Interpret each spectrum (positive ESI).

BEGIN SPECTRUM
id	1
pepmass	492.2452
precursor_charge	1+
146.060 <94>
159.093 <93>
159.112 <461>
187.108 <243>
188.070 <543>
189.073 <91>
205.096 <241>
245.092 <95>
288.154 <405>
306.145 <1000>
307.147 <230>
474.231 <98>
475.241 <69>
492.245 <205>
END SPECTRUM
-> Likely formula C23H33N5O7 ([M+H]+, ion C23H34N5O7+). Estimated probability 0.98. Elutes at 3.6 min.
Assigned peaks: 146.060 C9H8NO+ | 159.112 C7H15N2O2+ | 187.108 C8H15N2O3+ | 188.070 C11H10NO2+ | 205.096 C11H13N2O2+ | 245.092 C13H13N2O3+ | 288.154 C12H22N3O5+ | 306.145 C15H20N3O4+ loss of C8H14N2O3 | 492.245 C23H34N5O7+ precursor
Possible structures for C23H33N5O7 [M+H]+ (probability): CC(C)C(NC(=O)C(N)CO)C(=O)NC(C(=O)NC(Cc1c[nH]c2ccccc12)C(=O)O)C(C)O (in silico): 18% | other: 82%

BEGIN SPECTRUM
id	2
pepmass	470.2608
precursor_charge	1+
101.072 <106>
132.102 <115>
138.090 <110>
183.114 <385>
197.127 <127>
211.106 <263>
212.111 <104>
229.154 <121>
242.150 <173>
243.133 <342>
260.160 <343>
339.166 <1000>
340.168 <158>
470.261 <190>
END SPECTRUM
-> Likely formula C21H35N5O7 ([M+H]+, ion C21H36N5O7+). Class: Polypeptides. Estimated probability 0.95. Elutes at 3.7 min.
Assigned peaks: 101.072 C4H9N2O+ | 132.102 C6H14NO2+ | 138.090 C8H12NO+ | 229.154 C11H21N2O3+ | 243.133 C11H19N2O4+ | 260.160 C11H22N3O4+ | 339.166 C15H23N4O5+ loss of C6H13NO2 | 470.261 C21H36N5O7+ precursor
Possible structures for C21H35N5O7 [M+H]+ (probability): CC(C)CC(NC(=O)C(CCC(N)=O)NC(=O)C(NC(=O)C1CCC(=O)N1)C(C)C)C(=O)O (in silico): 12% | CCC(C)C(NC(=O)C(CCC(N)=O)NC(=O)C(NC(=O)C1CCC(=O)N1)C(C)C)C(=O)O (in silico): 7% | other: 81%

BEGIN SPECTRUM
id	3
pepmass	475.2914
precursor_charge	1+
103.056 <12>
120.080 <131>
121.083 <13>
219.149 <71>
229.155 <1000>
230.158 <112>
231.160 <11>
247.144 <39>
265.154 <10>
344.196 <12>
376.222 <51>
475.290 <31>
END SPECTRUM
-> Likely formula C25H38N4O5 ([M+H]+, ion C25H39N4O5+). Estimated probability 1.00. Elutes at 4.0 min.
Assigned peaks: 120.080 C8H10N+ | 219.149 C13H19N2O+ | 229.155 C11H21N2O3+ | 376.222 C20H30N3O4+ loss of C5H9NO | 475.290 C25H39N4O5+ precursor
Possible structures for C25H38N4O5 [M+H]+ (probability): CCC(C)C(NC(=O)C1CCCN1C(=O)C(Cc1ccccc1)NC(=O)C(N)C(C)C)C(=O)O (in silico): 12% | CC(C)CC(NC(=O)C1CCCN1C(=O)C(Cc1ccccc1)NC(=O)C(N)C(C)C)C(=O)O (in silico): 5% | other: 83%

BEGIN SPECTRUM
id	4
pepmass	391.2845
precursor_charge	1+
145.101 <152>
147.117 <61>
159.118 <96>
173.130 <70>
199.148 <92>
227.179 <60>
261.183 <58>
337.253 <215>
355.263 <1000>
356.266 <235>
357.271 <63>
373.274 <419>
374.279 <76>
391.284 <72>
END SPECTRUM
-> Ion formula C24H39O4+; adduct and structure open. Estimated probability 1.00. Elutes at 4.2 min.
Assigned peaks: 145.101 C11H13+ | 147.117 C11H15+ | 199.148 C15H19+ loss of C9H20O4 | 227.179 C17H23+ loss of C7H16O4 | 261.183 C17H25O2+ loss of C7H14O2 | 337.253 C24H33O+ loss of 3 H2O | 355.263 C24H35O2+ loss of 2 H2O | 373.274 C24H37O3+ loss of H2O | 391.284 C24H39O4+ precursor

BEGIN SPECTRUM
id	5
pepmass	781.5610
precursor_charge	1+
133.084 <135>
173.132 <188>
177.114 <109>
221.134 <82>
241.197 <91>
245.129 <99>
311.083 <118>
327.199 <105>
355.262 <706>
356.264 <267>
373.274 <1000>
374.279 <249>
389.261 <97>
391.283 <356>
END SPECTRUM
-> Ion formula C48H77O8+; adduct and structure open. Class: Steroids and steroid derivatives. Estimated probability 0.99. Elutes at 4.3 min.
Assigned peaks: 173.132 C13H17+ | 327.199 C14H31O8+ | 355.262 C24H35O2+ | 373.274 C24H37O3+ | 391.283 C24H39O4+

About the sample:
Species: Homo sapiens
Instrument: maXis
Study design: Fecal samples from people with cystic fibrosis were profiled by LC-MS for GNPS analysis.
Clinical group: cystic fibrosis
Material: feces
Title: CF Fecal study
Keywords: cystic fibrosis, fecal
Repository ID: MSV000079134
